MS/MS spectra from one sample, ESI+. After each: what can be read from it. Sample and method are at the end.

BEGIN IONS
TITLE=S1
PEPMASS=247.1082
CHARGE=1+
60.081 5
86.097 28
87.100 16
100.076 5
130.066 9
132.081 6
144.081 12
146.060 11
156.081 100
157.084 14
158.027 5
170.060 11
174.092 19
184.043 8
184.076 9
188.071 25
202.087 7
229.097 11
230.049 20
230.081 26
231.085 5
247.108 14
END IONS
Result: Ion C13H15N2O3+, likely [M+H]+ of C13H14N2O3; structure open. Retention 1.8 min.
Peak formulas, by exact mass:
60.081: C3H10N+
100.076: C5H10NO+
130.066: C9H8N+
132.081: C9H10N+
144.081: C10H10N+
146.060: C9H8NO+
156.081: C11H10N+ loss of C2H5NO3
170.060: C11H8NO+ loss of C2H7NO2
174.092: C11H12NO+ loss of C2H3NO2
184.076: C12H10NO+ loss of CH5NO2
188.071: C11H10NO2+ loss of C2H5NO
202.087: C12H12NO2+ loss of CH3NO
229.097: C13H13N2O2+ loss of H2O
230.081: C13H12NO3+ loss of NH3
247.108: C13H15N2O3+ precursor
Candidates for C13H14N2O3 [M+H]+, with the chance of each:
O=C(O)C1Cc2c([nH]c3ccccc23)C(CO)N1 43%
2-amino-5-(1H-indol-3-yl)-4-oxopentanoic acid, NC(CC(=O)Cc1c[nH]c2ccccc12)C(=O)O 4%
not listed 53%

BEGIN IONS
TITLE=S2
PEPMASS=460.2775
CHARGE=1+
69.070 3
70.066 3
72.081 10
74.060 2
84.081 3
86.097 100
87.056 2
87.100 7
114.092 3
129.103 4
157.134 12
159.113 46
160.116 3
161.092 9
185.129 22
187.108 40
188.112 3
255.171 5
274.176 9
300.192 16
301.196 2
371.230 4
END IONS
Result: Ion C20H38N5O7+, likely [M+H]+ of C20H37N5O7; structure open. Likely class: Carboxylic acids and derivatives. Retention 2.2 min.
Peak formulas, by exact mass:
72.081: C4H10N+
86.097: C5H12N+
157.134: C8H17N2O+
159.113: C7H15N2O2+
161.092: C6H13N2O3+
185.129: C9H17N2O2+
187.108: C8H15N2O3+
255.171: C13H23N2O3+
274.176: C12H24N3O4+
300.192: C14H26N3O4+
Candidates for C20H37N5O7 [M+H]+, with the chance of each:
CCC(C)C(NC(=O)C(NC(=O)C(N)CO)C(C)C)C(=O)NC(C)C(=O)NC(C)C(=O)O (in silico) 11%
not listed 89%

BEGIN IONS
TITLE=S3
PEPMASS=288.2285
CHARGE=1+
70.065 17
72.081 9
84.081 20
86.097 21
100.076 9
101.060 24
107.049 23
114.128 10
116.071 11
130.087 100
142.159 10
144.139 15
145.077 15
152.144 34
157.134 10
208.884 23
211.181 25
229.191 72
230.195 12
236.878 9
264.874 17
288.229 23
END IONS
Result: Level 4: C14H29N3O3 | [M+H]+. Retention 1.8 min.
Peak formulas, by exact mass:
70.065: C4H8N+
72.081: C4H10N+
84.081: C5H10N+
86.097: C5H12N+
100.076: C5H10NO+
101.060: C5H9O2+
107.049: C7H7O+
114.128: C7H16N+
116.071: C5H10NO2+
130.087: C6H12NO2+
142.159: C9H20N+
144.139: C8H18NO+
145.077: C9H9N2+
152.144: C10H18N+
157.134: C8H17N2O+
211.181: C12H23N2O+ loss of C2H7NO2
229.191: C12H25N2O2+ loss of C2H5NO
288.229: C14H30N3O3+ precursor

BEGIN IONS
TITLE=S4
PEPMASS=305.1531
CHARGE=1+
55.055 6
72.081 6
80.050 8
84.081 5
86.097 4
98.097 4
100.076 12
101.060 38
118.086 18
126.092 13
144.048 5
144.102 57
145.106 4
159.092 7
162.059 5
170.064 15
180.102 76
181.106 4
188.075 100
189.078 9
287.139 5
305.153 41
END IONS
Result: Ion formula C13H25N2O4S+; adduct and structure open. Likely class: Carboxylic acids and derivatives. Retention 2.4 min.
Peak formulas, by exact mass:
55.055: C4H7+
72.081: C4H10N+
80.050: C5H6N+
84.081: C5H10N+
98.097: C6H12N+
100.076: C5H10NO+
101.060: C5H9O2+
118.086: C5H12NO2+
126.092: C7H12NO+
144.048: C6H10NOS+
144.102: C7H14NO2+
159.092: C10H11N2+
162.059: C6H12NO2S+
170.064: C8H12NOS+
180.102: C10H14NO2+
188.075: C8H14NO2S+
305.153: C13H25N2O4S+ precursor

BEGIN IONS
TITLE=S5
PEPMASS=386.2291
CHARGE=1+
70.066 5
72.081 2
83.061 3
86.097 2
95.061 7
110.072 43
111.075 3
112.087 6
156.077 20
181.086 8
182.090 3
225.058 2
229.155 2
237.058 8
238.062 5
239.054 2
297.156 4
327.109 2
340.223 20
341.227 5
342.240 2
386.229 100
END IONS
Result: Tentative composition C18H32N3O6+. Likely class: Carboxylic acids and derivatives. Retention 1.9 min.
Peak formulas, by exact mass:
70.066: C4H8N+
83.061: C4H7N2+
86.097: C5H12N+
95.061: C5H7N2+
110.072: C5H8N3+
112.087: C5H10N3+
156.077: C6H10N3O2+
181.086: C10H13O3+
229.155: C11H21N2O3+
340.223: C17H30N3O4+ loss of CH2O2
342.240: C17H32N3O4+ loss of CO2
386.229: C18H32N3O6+ precursor

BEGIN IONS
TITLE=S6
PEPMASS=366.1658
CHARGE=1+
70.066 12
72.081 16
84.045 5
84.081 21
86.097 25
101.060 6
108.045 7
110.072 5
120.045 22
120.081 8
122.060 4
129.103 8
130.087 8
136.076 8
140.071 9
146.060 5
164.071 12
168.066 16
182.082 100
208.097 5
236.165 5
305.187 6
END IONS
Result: Ion C17H24N3O6+, likely [M+H]+ of C17H23N3O6; structure open. Retention 2.3 min.
Peak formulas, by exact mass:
70.066: C4H8N+
72.081: C4H10N+
84.045: C4H6NO+
84.081: C5H10N+
86.097: C5H12N+
101.060: C5H9O2+
108.045: C6H6NO+
110.072: C5H8N3+
120.045: C7H6NO+
120.081: C8H10N+
122.060: C7H8NO+
129.103: C6H13N2O+
130.087: C6H12NO2+
136.076: C8H10NO+
140.071: C7H10NO2+
146.060: C9H8NO+
164.071: C9H10NO2+
168.066: C8H10NO3+
182.082: C9H12NO3+
208.097: C11H14NO3+
236.165: C14H22NO2+

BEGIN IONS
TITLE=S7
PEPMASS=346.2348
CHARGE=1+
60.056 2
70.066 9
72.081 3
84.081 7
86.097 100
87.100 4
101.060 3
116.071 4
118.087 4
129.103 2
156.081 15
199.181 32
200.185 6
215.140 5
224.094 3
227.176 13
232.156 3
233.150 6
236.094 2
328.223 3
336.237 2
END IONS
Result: Ion C16H32N3O5+, likely [M+H]+ of C16H31N3O5; structure open. Likely class: Polypeptides. Retention 1.8 min.
Peak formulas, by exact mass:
70.066: C4H8N+
84.081: C5H10N+
86.097: C5H12N+
118.087: C5H12NO2+
156.081: C11H10N+
199.181: C11H23N2O+
215.140: C10H19N2O3+
227.176: C12H23N2O2+
233.150: C10H21N2O4+

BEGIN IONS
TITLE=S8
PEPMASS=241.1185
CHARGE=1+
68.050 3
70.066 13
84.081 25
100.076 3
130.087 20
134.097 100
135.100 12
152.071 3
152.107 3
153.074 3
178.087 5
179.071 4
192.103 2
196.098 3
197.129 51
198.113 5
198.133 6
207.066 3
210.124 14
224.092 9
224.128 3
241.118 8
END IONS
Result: Ion formula C11H17N2O4+; adduct and structure open. Likely class: Carboxylic acids and derivatives. Retention 1.7 min.
Peak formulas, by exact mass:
70.066: C4H8N+
84.081: C5H10N+
130.087: C6H12NO2+
134.097: C9H12N+
178.087: C10H12NO2+ loss of CH5NO2
179.071: C10H11O3+ loss of CH6N2O
197.129: C10H17N2O2+ loss of CO2
198.113: C10H16NO3+ loss of HNCO
224.092: C11H14NO4+ loss of NH3
241.118: C11H17N2O4+ precursor

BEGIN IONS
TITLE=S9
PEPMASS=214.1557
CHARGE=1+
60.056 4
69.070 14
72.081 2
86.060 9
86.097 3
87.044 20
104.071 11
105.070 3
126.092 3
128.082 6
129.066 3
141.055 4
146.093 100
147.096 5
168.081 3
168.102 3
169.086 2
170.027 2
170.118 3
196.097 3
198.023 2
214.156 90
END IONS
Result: Ion C10H20N3O2+, likely [M+H]+ of C10H19N3O2; structure open. Retention 2.2 min.
Peak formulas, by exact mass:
69.070: C5H9+
86.060: C4H8NO+
87.044: C4H7O2+
104.071: C4H10NO2+
128.082: C5H10N3O+ loss of C5H10O
146.093: C5H12N3O2+ loss of C5H8
214.156: C10H20N3O2+ precursor
Candidates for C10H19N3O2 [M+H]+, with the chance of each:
CC(C)=CCNC(N)=NCCCC(=O)O 21%
N-(3-carboxypropyl)-N-(3-methyl-2-butenyl) guanidine, CC(C)=CCN(CCCC(=O)O)C(=N)N 10%
CC(C)=CCOC(=O)CCCN=C(N)N (in silico) 6%
not listed 63%

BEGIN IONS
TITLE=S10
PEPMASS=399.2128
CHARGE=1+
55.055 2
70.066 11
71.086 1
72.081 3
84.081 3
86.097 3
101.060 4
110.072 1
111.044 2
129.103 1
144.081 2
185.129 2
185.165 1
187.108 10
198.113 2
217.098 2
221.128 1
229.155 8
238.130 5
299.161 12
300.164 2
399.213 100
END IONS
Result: Level 4: C19H30N2O7 | [M+H]+. Retention 1.9 min.
Peak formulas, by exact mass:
55.055: C4H7+
70.066: C4H8N+
71.086: C5H11+
72.081: C4H10N+
84.081: C5H10N+
86.097: C5H12N+
101.060: C5H9O2+
111.044: C6H7O2+
129.103: C6H13N2O+
144.081: C10H10N+
185.129: C9H17N2O2+
185.165: C10H21N2O+
187.108: C8H15N2O3+
198.113: C10H16NO3+
217.098: C12H13N2O2+
221.128: C12H17N2O2+
229.155: C11H21N2O3+
238.130: C9H20NO6+
299.161: C14H23N2O5+
399.213: C19H31N2O7+ precursor

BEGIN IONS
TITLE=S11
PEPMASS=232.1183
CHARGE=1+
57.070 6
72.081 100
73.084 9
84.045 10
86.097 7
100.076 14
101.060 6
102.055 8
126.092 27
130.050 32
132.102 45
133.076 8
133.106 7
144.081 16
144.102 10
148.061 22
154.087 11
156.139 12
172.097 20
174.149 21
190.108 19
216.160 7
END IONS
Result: Ion C10H18NO5+, likely [M+H]+ of C10H17NO5; structure open. Likely class: Carboxylic acids and derivatives. Retention 2.0 min.
Peak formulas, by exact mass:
57.070: C4H9+
72.081: C4H10N+
84.045: C4H6NO+
86.097: C5H12N+
100.076: C5H10NO+
101.060: C5H9O2+
102.055: C4H8NO2+
126.092: C7H12NO+
130.050: C5H8NO3+
132.102: C6H14NO2+
144.102: C7H14NO2+ loss of C3H4O3
148.061: C5H10NO4+ loss of C5H8O
154.087: C8H12NO2+ loss of C2H6O3
172.097: C8H14NO3+ loss of C2H4O2
190.108: C8H16NO4+ loss of C2H2O

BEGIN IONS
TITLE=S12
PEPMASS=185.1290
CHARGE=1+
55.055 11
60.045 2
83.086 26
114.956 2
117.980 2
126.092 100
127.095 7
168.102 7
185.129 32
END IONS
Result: Ion formula C9H17N2O2+; adduct and structure open. Retention 1.9 min.
Peak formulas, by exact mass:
55.055: C4H7+
83.086: C6H11+
126.092: C7H12NO+ loss of C2H5NO
168.102: C9H14NO2+ loss of NH3
185.129: C9H17N2O2+ precursor

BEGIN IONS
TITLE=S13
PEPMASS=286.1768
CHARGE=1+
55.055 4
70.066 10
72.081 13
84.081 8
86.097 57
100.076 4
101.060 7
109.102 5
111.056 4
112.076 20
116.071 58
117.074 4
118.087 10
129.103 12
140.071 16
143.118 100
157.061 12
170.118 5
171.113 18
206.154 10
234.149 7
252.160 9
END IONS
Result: Ion C13H24N3O4+, likely [M+H]+ of C13H23N3O4; structure open. Likely class: Carboxylic acids and derivatives. Retention 2.1 min.
Peak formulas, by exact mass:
70.066: C4H8N+
72.081: C4H10N+
84.081: C5H10N+
86.097: C5H12N+
100.076: C5H10NO+
101.060: C5H9O2+
109.102: C8H13+
112.076: C6H10NO+
116.071: C5H10NO2+
118.087: C5H12NO2+
129.103: C6H13N2O+
140.071: C7H10NO2+
143.118: C7H15N2O+
157.061: C6H9N2O3+
170.118: C9H16NO2+
171.113: C8H15N2O2+
Candidates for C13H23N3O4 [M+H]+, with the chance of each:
Gly-Leu-Pro, CC(C)CC(NC(=O)CN)C(=O)N1CCCC1C(=O)O 26%
Gly-Ile-Pro, CCC(C)C(NC(=O)CN)C(=O)N1CCCC1C(=O)O 11%
CC(C)CC(N)C(=O)NCC(=O)N1CCCC1C(=O)O 5%
not listed 58%

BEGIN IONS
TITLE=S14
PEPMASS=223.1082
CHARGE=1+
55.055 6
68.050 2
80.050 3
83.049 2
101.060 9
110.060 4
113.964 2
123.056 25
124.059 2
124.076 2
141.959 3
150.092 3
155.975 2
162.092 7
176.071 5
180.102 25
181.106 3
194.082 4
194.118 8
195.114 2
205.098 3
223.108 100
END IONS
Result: Ion formula C11H15N2O3+; adduct and structure open. Retention 2.0 min.
Peak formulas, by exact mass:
55.055: C4H7+
68.050: C4H6N+
80.050: C5H6N+
83.049: C5H7O+
101.060: C5H9O2+
110.060: C6H8NO+
123.056: C6H7N2O+
124.076: C7H10NO+ loss of C4H5NO2
150.092: C9H12NO+ loss of C2H3NO2
162.092: C10H12NO+ loss of CH3NO2
176.071: C10H10NO2+ loss of CH5NO
180.102: C10H14NO2+ loss of HNCO
194.082: C10H12NO3+ loss of CH3N
195.114: C10H15N2O2+ loss of CO
205.098: C11H13N2O2+ loss of H2O
223.108: C11H15N2O3+ precursor

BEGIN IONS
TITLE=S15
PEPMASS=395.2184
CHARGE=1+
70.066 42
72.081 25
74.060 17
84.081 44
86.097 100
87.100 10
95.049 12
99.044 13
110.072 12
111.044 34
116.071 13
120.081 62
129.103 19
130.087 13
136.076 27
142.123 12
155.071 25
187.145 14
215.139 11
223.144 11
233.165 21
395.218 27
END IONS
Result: Ion C20H31N2O6+, likely [M+H]+ of C20H30N2O6; structure open. Retention 2.2 min.
Peak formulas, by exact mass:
70.066: C4H8N+
72.081: C4H10N+
74.060: C3H8NO+
84.081: C5H10N+
86.097: C5H12N+
95.049: C6H7O+
99.044: C5H7O2+
111.044: C6H7O2+
116.071: C5H10NO2+
120.081: C8H10N+
129.103: C6H13N2O+
130.087: C6H12NO2+
136.076: C8H10NO+
142.123: C8H16NO+
155.071: C8H11O3+
187.145: C9H19N2O2+
215.139: C10H19N2O3+
223.144: C12H19N2O2+
233.165: C14H21N2O+
395.218: C20H31N2O6+ precursor

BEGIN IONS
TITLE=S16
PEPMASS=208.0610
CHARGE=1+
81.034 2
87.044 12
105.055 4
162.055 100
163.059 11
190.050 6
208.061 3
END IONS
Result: Ion C10H10NO4+, likely [M+H]+ of C10H9NO4; structure open. Retention 2.0 min.
Peak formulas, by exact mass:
87.044: C4H7O2+
162.055: C9H8NO2+ loss of CH2O2
190.050: C10H8NO3+ loss of H2O
208.061: C10H10NO4+ precursor

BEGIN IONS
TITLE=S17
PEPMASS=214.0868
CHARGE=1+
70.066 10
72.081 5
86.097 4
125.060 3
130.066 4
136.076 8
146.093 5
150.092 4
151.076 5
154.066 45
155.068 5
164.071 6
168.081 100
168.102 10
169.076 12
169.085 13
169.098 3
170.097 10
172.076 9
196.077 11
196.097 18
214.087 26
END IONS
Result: Ion formula C13H12NO2+; adduct and structure open. Retention 2.1 min.
Peak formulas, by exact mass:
154.066: C11H8N+ loss of C2H4O2
164.071: C9H10NO2+ loss of C4H2
168.081: C12H10N+ loss of CH2O2
170.097: C12H12N+ loss of CO2
172.076: C11H10NO+ loss of C2H2O
196.077: C13H10NO+ loss of H2O
214.087: C13H12NO2+ precursor

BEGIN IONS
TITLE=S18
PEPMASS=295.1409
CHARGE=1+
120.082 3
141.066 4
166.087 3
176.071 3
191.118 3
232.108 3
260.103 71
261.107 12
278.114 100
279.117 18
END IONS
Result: Ion C13H19N4O4+, likely [M+NH4]+ of C13H15N3O4; structure open. Retention 1.8 min.
Peak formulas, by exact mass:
260.103: C13H14N3O3+ loss of H2O + NH3
278.114: C13H16N3O4+ loss of NH3

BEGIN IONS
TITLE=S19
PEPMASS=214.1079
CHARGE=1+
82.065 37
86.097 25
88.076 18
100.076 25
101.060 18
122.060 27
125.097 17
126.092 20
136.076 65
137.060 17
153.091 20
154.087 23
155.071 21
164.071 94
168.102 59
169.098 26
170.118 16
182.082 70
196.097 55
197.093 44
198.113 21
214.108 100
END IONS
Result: Ion C10H16NO4+, likely [M+H]+ of C10H15NO4; structure open. Retention 1.8 min.
Peak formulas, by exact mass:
82.065: C5H8N+
86.097: C5H12N+
88.076: C4H10NO+
100.076: C5H10NO+
101.060: C5H9O2+
122.060: C7H8NO+ loss of C3H8O3
125.097: C8H13O+ loss of C2H3NO3
126.092: C7H12NO+ loss of C3H4O3
136.076: C8H10NO+ loss of C2H6O3
137.060: C8H9O2+ loss of C2H7NO2
153.091: C9H13O2+ loss of CH3NO2
154.087: C8H12NO2+ loss of C2H4O2
155.071: C8H11O3+ loss of C2H5NO
164.071: C9H10NO2+ loss of CH6O2
168.102: C9H14NO2+ loss of CH2O2
170.118: C9H16NO2+ loss of CO2
182.082: C9H12NO3+ loss of CH4O
196.097: C10H14NO3+ loss of H2O
214.108: C10H16NO4+ precursor

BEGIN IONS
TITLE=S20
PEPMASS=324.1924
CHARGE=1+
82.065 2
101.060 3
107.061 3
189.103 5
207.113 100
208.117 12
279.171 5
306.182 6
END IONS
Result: Tentative composition C16H26N3O4+. Retention 1.9 min.
Peak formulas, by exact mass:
189.103: C11H13N2O+
207.113: C11H15N2O2+
279.171: C15H23N2O3+ loss of CH3NO
306.182: C16H24N3O3+ loss of H2O

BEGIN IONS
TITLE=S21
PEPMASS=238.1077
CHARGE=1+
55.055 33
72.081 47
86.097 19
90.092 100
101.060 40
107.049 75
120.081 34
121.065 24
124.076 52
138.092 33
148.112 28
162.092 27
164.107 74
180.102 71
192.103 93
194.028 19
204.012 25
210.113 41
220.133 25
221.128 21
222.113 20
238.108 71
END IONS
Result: Ion C12H16NO4+, likely [M+H]+ of C12H15NO4; structure open. Retention 2.2 min.
Peak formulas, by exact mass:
55.055: C4H7+
72.081: C4H10N+
86.097: C5H12N+
90.092: C4H12NO+
101.060: C5H9O2+
107.049: C7H7O+
120.081: C8H10N+
121.065: C8H9O+
124.076: C7H10NO+
138.092: C8H12NO+
148.112: C10H14N+ loss of C2H2O4
162.092: C10H12NO+ loss of C2H4O3
164.107: C10H14NO+ loss of C2H2O3
180.102: C10H14NO2+ loss of C2H2O2
192.103: C11H14NO2+ loss of CH2O2
210.113: C11H16NO3+ loss of CO
238.108: C12H16NO4+ precursor
Candidates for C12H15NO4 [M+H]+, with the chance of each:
CC1OC(=O)Cn2c(C=O)ccc2C(O)C1C 7%
CC1OC(=O)C(n2c(C=O)ccc2CO)C1C 4%
not listed 89%

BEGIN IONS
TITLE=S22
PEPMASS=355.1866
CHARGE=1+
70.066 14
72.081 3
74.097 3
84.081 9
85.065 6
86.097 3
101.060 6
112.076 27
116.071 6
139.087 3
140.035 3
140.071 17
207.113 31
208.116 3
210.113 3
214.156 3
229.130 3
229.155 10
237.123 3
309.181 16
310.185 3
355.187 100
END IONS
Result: Ion C17H27N2O6+, likely [M+H]+ of C17H26N2O6; structure open. Retention 1.9 min.
Peak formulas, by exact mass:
70.066: C4H8N+
72.081: C4H10N+
74.097: C4H12N+
84.081: C5H10N+
85.065: C5H9O+
86.097: C5H12N+
101.060: C5H9O2+
112.076: C6H10NO+
116.071: C5H10NO2+
139.087: C7H11N2O+
140.035: C6H6NO3+
140.071: C7H10NO2+
207.113: C11H15N2O2+
210.113: C11H16NO3+
229.155: C11H21N2O3+
237.123: C12H17N2O3+
309.181: C16H25N2O4+ loss of CH2O2
355.187: C17H27N2O6+ precursor

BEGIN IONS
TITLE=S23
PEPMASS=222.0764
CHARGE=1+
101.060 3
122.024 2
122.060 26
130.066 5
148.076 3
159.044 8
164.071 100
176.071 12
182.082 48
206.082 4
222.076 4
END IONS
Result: Ion formula C11H12NO4+; adduct and structure open. Retention 2.3 min.
Peak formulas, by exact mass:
122.060: C7H8NO+
130.066: C9H8N+ loss of C2H4O4
159.044: C10H7O2+ loss of CH5NO2
164.071: C9H10NO2+ loss of C2H2O2
176.071: C10H10NO2+ loss of CH2O2
222.076: C11H12NO4+ precursor

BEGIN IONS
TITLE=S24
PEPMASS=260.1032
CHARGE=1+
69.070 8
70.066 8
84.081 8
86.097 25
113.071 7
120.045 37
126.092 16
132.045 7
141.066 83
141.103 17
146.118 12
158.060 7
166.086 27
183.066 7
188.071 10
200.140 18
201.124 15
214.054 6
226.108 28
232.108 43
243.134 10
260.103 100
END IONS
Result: Ion formula C13H14N3O3+; adduct and structure open. This ion alone may not settle the call. Retention 1.8 min.
Peak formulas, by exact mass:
69.070: C5H9+
70.066: C4H8N+
84.081: C5H10N+
113.071: C5H9N2O+
120.045: C7H6NO+
132.045: C8H6NO+
141.066: C6H9N2O2+
158.060: C10H8NO+
166.086: C9H12NO2+ loss of C4H2N2O
188.071: C11H10NO2+ loss of C2H4N2O
232.108: C12H14N3O2+ loss of CO
260.103: C13H14N3O3+ precursor

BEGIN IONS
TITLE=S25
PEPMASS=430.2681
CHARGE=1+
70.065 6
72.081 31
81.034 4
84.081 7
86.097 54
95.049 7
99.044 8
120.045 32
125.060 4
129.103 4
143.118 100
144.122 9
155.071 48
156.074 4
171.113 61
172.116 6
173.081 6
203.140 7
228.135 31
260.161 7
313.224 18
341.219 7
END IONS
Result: Ion C19H36N5O6+, likely [M+H]+ of C19H35N5O6; structure open. Likely class: Polypeptides. Retention 2.2 min.
Peak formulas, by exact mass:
70.065: C4H8N+
72.081: C4H10N+
84.081: C5H10N+
86.097: C5H12N+
95.049: C6H7O+
99.044: C5H7O2+
120.045: C7H6NO+
129.103: C6H13N2O+
143.118: C7H15N2O+
155.071: C8H11O3+
171.113: C8H15N2O2+
173.081: C8H13O4+
203.140: C9H19N2O3+
228.135: C10H18N3O3+
260.161: C11H22N3O4+
313.224: C15H29N4O3+
341.219: C16H29N4O4+ loss of C3H7NO2

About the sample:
Source: Homo sapiens
Instrument: Q Exactive
Preparation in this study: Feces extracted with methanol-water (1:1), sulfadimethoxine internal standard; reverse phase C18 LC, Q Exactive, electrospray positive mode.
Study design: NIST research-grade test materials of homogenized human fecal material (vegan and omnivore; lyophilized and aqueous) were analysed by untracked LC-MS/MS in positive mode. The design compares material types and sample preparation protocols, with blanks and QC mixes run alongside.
Extract: methanol-water (1:1)
Material: feces
Method: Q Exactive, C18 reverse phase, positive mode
Material form: lyophilized
Treatment: vegan diet
Data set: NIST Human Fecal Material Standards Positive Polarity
